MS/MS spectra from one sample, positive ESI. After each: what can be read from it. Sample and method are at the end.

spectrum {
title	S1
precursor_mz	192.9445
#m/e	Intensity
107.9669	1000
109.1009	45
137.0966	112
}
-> Unknown. Retention time: 1089 s. CE 30.

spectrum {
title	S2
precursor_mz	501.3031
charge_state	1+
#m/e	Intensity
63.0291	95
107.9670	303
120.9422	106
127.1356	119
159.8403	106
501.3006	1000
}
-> Not annotated. Retention time: 1090 s. CE 30.

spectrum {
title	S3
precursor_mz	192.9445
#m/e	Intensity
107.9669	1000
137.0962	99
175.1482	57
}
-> No annotation. Retention time: 1094 s. CE 30.

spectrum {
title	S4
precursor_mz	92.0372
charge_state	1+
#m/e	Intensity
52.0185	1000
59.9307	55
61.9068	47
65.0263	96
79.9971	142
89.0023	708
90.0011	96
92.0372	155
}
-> No annotation. Retention time: 1096 s. CE 30.

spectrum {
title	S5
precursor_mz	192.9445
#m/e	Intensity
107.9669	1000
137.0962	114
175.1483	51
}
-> No confident match or formula. Retention time: 1098 s. CE 30.

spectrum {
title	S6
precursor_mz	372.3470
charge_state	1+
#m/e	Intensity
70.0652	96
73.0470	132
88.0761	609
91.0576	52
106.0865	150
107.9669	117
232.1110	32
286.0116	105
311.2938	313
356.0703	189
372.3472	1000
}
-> Likely formula C22H45NO3 ([M+H]+, ion C22H46NO3+). Class: Fatty Acyls. Retention time: 1103 s. CE 30.
Structure candidates for C22H45NO3 [M+H]+, most likely first: N,N-bis(2-hydroxyethyl)octadecanamide, CCCCCCCCCCCCCCCCCC(=O)N(CCO)CCO (28%) | 2-(2-hydroxyethylamino)ethyl octadecanoate, CCCCCCCCCCCCCCCCCC(=O)OCCNCCO (24%) | other (48%)
Peak formulas, by exact mass: 70.0652: C4H8N+ | 88.0761: C4H10NO+ | 106.0865: C4H12NO2+ | 311.2938: C20H39O2+ loss of C2H7NO | 372.3472: C22H46NO3+ precursor

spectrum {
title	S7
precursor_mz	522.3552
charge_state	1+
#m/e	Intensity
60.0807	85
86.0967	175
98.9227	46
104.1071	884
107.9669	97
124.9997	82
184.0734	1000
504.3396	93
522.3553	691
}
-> LPC 18:1, C26H52NO7P, [M+H]+; lysophosphatidylcholine by its class-specific fragments. Double-bond position and branching are not determined. Retention time: 1104 s. CE 30.
Peak formulas, by exact mass: 60.0807: C3H10N+ | 86.0967: C5H12N+ | 104.1071: C5H14NO+ | 124.9997: C2H6O4P+ | 184.0734: C5H15NO4P+ | 522.3553: C26H53NO7P+ precursor

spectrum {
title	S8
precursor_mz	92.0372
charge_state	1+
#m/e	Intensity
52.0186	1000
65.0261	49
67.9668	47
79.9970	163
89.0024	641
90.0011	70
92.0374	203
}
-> No confident match or formula. Retention time: 1104 s. CE 30.

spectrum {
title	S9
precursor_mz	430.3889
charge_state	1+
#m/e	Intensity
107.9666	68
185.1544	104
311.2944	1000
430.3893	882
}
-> The ion is C25H52NO4+. Retention time: 1106 s. CE 30.
Structure candidates for C25H52NO4 [M]+, most likely first: bis(2-hydroxyethyl)-methyl-(2-octadecanoyloxyethyl)azanium, CCCCCCCCCCCCCCCCCC(=O)OCC[N+](C)(CCO)CCO (36%) | other (64%)
Peak formulas, by exact mass: 185.1544: C11H21O2+ | 311.2944: C20H39O2+ loss of C5H13NO2 | 430.3893: C25H52NO4+ precursor

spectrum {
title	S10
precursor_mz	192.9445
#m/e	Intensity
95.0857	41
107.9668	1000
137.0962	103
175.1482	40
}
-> Not annotated. Retention time: 1107 s. CE 30.

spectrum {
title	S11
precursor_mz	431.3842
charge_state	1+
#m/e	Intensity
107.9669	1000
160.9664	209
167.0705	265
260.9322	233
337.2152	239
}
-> Unassigned. Retention time: 1112 s. CE 30.

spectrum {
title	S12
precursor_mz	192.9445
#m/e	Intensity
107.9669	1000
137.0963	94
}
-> No annotation. Retention time: 1112 s. CE 30.

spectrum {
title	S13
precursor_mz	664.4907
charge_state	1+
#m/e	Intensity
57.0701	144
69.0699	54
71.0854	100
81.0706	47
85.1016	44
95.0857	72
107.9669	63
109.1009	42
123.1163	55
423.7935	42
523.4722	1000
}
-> phosphatidylethanolamine; PE 30:0; C35H70NO8P; [M+H]+. Retention time: 1113 s. CE 30.
Peak formulas, by exact mass: 57.0701: C4H9+ | 69.0699: C5H9+ | 71.0854: C5H11+ | 81.0706: C6H9+ | 85.1016: C6H13+ | 95.0857: C7H11+ | 109.1009: C8H13+ | 123.1163: C9H15+ | 523.4722: C33H63O4+ loss of C2H8NO4P

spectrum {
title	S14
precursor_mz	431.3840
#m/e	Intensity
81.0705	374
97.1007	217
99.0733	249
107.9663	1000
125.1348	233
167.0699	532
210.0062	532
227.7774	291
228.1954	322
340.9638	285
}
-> No confident match or formula. Retention time: 1118 s. CE 30.

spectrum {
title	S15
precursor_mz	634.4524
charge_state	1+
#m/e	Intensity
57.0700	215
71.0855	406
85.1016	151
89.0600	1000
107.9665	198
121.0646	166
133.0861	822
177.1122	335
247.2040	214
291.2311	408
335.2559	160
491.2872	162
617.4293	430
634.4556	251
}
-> C33H60O10, seen as [M+NH4]+. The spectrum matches Nonoxynol-9, CCCCCCCCCc1ccc(OCCOCCOCCOCCOCCOCCOCCOCCOCCO)cc1 (MSI level 2). (Benzenoids / Phenol ethers). Retention time: 1119 s. CE 30.
Peak formulas, by exact mass: 57.0700: C4H9+ from *CCCC | 71.0855: C5H11+ from *CCCCC | 85.1016: C6H13+ from *CCCCCC | 89.0600: C4H9O2+ from *CCOCCO | 121.0646: C8H9O+ | 133.0861: C6H13O3+ from *CCOCCOCCO | 177.1122: C8H17O4+ from *CCOCCOCCOCCO | 291.2311: C19H31O2+ from *CCOCCOc1ccc(CCCCCCCCC)cc1 | 634.4556: C33H64NO10+ precursor

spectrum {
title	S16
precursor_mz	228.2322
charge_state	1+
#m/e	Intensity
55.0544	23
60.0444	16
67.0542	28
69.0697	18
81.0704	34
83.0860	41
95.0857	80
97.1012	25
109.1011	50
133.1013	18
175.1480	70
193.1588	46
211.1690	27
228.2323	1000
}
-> Likely formula C14H29NO ([M+H]+, ion C14H30NO+). Retention time: 1121 s. CE 30.
Structure candidates for C14H29NO [M+H]+, most likely first: 2-aminotetradec-3-en-1-ol, CCCCCCCCCCC=CC(N)CO (27%) | other (73%)
Peak formulas, by exact mass: 55.0544: C4H7+ loss of C10H23NO | 60.0444: C2H6NO+ loss of C12H24 | 67.0542: C5H7+ loss of C9H23NO | 69.0697: C5H9+ loss of C9H21NO | 81.0704: C6H9+ loss of C8H21NO | 83.0860: C6H11+ loss of C8H19NO | 95.0857: C7H11+ loss of C7H19NO | 97.1012: C7H13+ loss of C7H17NO | 109.1011: C8H13+ loss of C6H17NO | 228.2323: C14H30NO+ precursor

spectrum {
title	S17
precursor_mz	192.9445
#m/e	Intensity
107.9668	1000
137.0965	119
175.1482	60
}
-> Unknown. Retention time: 1123 s. CE 30.

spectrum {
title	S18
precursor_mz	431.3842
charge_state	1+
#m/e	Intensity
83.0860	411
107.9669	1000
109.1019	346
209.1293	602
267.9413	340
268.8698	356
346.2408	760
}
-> Unknown. Retention time: 1123 s. CE 30.

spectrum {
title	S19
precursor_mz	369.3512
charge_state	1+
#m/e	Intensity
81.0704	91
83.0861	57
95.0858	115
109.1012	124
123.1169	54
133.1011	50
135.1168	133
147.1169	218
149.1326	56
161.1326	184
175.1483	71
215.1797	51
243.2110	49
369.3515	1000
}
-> The ion is C27H45+. Class: Steroids and steroid derivatives. Retention time: 1128 s. CE 30.
Peak formulas, by exact mass: 81.0704: C6H9+ | 83.0861: C6H11+ | 95.0858: C7H11+ | 109.1012: C8H13+ | 123.1169: C9H15+ | 133.1011: C10H13+ | 135.1168: C10H15+ | 147.1169: C11H15+ | 149.1326: C11H17+ | 161.1326: C12H17+ | 175.1483: C13H19+ loss of C14H26 | 215.1797: C16H23+ loss of C11H22 | 243.2110: C18H27+ loss of C9H18 | 369.3515: C27H45+ precursor

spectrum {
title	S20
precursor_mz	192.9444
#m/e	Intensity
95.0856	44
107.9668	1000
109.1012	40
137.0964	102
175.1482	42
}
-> No annotation. Retention time: 1128 s. CE 30.

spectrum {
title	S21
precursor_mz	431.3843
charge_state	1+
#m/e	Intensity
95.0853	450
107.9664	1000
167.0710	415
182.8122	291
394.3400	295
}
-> Unknown. Retention time: 1129 s. CE 30.

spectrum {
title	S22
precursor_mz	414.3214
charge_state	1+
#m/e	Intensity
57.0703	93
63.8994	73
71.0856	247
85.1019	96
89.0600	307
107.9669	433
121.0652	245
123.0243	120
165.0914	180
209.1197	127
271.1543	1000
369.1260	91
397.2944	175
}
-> Likely formula C23H40O5 ([M+NH4]+, ion C23H44NO5+). Retention time: 1130 s. CE 30.
Structure candidates for C23H40O5 [M+NH4]+, most likely first: CCCCCCC(C)(C)c1ccc(OCCOCCOCCOCCO)cc1 (30%) | other (70%)
Peak formulas, by exact mass: 57.0703: C4H9+ | 71.0856: C5H11+ | 85.1019: C6H13+ | 121.0652: C8H9O+ | 165.0914: C10H13O2+ | 271.1543: C14H23O5+ loss of C9H21N | 397.2944: C23H41O5+ loss of NH3

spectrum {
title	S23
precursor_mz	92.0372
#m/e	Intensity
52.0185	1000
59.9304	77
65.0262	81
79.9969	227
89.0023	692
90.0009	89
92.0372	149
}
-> Unassigned. Retention time: 1131 s. CE 30.

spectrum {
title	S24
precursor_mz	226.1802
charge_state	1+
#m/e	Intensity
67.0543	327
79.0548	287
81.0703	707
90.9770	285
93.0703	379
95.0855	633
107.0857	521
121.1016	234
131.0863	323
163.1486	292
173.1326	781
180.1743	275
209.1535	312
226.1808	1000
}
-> The ion is C13H24NO2+. Retention time: 1131 s. CE 30.
Peak formulas, by exact mass: 67.0543: C5H7+ loss of C8H17NO2 | 79.0548: C6H7+ loss of C7H17NO2 | 81.0703: C6H9+ loss of C7H15NO2 | 93.0703: C7H9+ loss of C6H15NO2 | 95.0855: C7H11+ loss of C6H13NO2 | 107.0857: C8H11+ loss of C5H13NO2 | 121.1016: C9H13+ loss of C4H11NO2 | 131.0863: C10H11+ loss of C3H13NO2 | 163.1486: C12H19+ loss of CH5NO2 | 173.1326: C13H17+ loss of 2 H2O + NH3 | 180.1743: C12H22N+ loss of CH2O2 | 209.1535: C13H21O2+ loss of NH3 | 226.1808: C13H24NO2+ precursor

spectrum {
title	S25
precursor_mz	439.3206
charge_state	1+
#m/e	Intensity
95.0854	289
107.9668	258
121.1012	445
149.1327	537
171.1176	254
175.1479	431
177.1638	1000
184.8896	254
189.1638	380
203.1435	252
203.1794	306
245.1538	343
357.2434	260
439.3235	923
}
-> The ion is C29H43O3+. Retention time: 1132 s. CE 30.
Peak formulas, by exact mass: 95.0854: C7H11+ | 121.1012: C9H13+ | 149.1327: C11H17+ | 171.1176: C13H15+ | 175.1479: C13H19+ | 177.1638: C13H21+ | 189.1638: C14H21+ | 203.1435: C14H19O+ | 203.1794: C15H23+ | 245.1538: C16H21O2+ loss of C13H22O | 357.2434: C23H33O3+ loss of C6H10 | 439.3235: C29H43O3+ precursor

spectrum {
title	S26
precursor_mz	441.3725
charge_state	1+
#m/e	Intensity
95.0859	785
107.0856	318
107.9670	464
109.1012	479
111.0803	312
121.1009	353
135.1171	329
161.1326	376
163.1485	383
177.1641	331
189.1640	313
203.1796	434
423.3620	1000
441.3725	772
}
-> The ion is C30H49O2+. Class: Prenol lipids. Retention time: 1133 s. CE 30.
Peak formulas, by exact mass: 95.0859: C7H11+ | 107.0856: C8H11+ | 109.1012: C8H13+ | 111.0803: C7H11O+ | 121.1009: C9H13+ | 135.1171: C10H15+ | 161.1326: C12H17+ | 163.1485: C12H19+ | 177.1641: C13H21+ | 189.1640: C14H21+ | 203.1796: C15H23+ | 423.3620: C30H47O+ loss of H2O | 441.3725: C30H49O2+ precursor

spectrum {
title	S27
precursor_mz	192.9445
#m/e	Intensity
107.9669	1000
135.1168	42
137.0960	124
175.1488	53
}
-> Unassigned. Retention time: 1133 s. CE 30.

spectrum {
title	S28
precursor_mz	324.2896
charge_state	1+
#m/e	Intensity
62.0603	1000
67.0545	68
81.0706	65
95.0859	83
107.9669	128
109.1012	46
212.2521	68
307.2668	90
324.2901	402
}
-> Level 3: NAE 18:2 | C20H37NO2 | [M+H]+. Retention time: 1136 s. CE 30.
Peak formulas, by exact mass: 62.0603: C2H8NO+ | 67.0545: C5H7+ | 81.0706: C6H9+ | 95.0859: C7H11+ | 109.1012: C8H13+ | 324.2901: C20H38NO2+ precursor

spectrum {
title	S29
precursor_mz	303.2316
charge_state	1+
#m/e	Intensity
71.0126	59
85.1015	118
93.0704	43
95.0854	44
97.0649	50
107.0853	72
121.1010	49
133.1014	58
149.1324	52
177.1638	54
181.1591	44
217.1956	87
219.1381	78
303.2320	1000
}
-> The ion is C20H31O2+. Retention time: 1136 s. CE 30.
Peak formulas, by exact mass: 71.0126: C3H3O2+ | 85.1015: C6H13+ | 93.0704: C7H9+ | 95.0854: C7H11+ | 97.0649: C6H9O+ | 107.0853: C8H11+ loss of C12H20O2 | 121.1010: C9H13+ loss of C11H18O2 | 133.1014: C10H13+ loss of C10H18O2 | 149.1324: C11H17+ loss of C9H14O2 | 177.1638: C13H21+ loss of C7H10O2 | 181.1591: C12H21O+ loss of C8H10O | 217.1956: C16H25+ loss of C4H6O2 | 219.1381: C14H19O2+ loss of C6H12 | 303.2320: C20H31O2+ precursor

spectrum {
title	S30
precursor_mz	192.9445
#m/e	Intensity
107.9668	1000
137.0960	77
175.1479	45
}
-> Unknown. Retention time: 1138 s. CE 30.

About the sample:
Acquired on: Thermo Q Exactive Orbitrap
Run type: pooled QC
Sample: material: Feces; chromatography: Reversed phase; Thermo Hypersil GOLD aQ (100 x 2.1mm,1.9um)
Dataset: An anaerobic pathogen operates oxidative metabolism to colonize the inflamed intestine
